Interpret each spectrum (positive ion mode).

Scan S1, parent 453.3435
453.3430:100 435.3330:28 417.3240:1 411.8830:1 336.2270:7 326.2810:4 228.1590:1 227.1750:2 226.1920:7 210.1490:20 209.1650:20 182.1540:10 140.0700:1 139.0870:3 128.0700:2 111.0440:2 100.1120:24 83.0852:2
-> The ion is C24H45N4O4+. Likely class: Lactams.

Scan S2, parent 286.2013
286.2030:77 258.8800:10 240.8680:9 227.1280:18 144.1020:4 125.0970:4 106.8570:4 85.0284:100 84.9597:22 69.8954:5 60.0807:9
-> The ion is C15H28NO4+. Likely class: Fatty Acyls.

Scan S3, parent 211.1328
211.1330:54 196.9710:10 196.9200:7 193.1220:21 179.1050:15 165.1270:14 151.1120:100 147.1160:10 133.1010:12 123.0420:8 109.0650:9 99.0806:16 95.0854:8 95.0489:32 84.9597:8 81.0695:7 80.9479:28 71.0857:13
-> Assigned ions: 193.1220 C12H17O2+, 151.1120 C10H15O+, 95.0489 C6H7O+. The ion is C12H19O3+.
Structure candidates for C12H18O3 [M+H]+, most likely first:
- 0.30 Jasmonic acid, CCC=CCC1C(=O)CCC1CC(=O)O
- 0.70 something else

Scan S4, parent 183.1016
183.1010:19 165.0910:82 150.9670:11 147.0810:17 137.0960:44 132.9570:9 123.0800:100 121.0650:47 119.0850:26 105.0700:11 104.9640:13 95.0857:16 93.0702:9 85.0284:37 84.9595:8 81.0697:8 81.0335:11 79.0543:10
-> Fragments: 165.0910 C10H13O2+, 123.0800 C8H11O+, 121.0650 C8H9O+. The ion is C10H15O3+.

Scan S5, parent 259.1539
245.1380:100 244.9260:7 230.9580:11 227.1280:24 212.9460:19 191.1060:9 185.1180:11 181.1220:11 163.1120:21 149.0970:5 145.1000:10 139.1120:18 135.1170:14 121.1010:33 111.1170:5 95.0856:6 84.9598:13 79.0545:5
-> Ion C13H23O5+, likely [M+H]+ of C13H22O5; structure open.

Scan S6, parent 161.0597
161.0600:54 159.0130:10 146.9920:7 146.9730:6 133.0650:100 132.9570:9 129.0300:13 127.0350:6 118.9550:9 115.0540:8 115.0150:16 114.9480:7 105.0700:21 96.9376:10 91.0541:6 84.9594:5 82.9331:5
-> The ion is C10H9O2+.

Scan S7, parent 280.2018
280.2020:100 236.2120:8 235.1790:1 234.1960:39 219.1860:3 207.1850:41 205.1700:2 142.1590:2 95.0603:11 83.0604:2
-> Ion C15H26N3O2+, likely [M+H]+ of C15H25N3O2; structure open.
Structure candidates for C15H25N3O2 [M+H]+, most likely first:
- 0.18 CCCCCCCCC1NC(C(=O)O)Cc2[nH]cnc21 (in silico)
- 0.04 CCCCCCCC1NC(C(=O)O)Cc2c1ncn2C (in silico)
- 0.78 something else

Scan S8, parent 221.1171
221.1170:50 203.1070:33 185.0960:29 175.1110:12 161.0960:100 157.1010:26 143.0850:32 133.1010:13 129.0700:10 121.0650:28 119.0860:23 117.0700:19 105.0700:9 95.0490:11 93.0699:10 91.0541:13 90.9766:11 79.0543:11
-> Fragment formulas: 203.1070 C13H15O2+, 185.0960 C13H13O+, 161.0960 C11H13O+, 157.1010 C12H13+, 143.0850 C11H11+, 121.0650 C8H9O+. The ion is C13H17O3+.
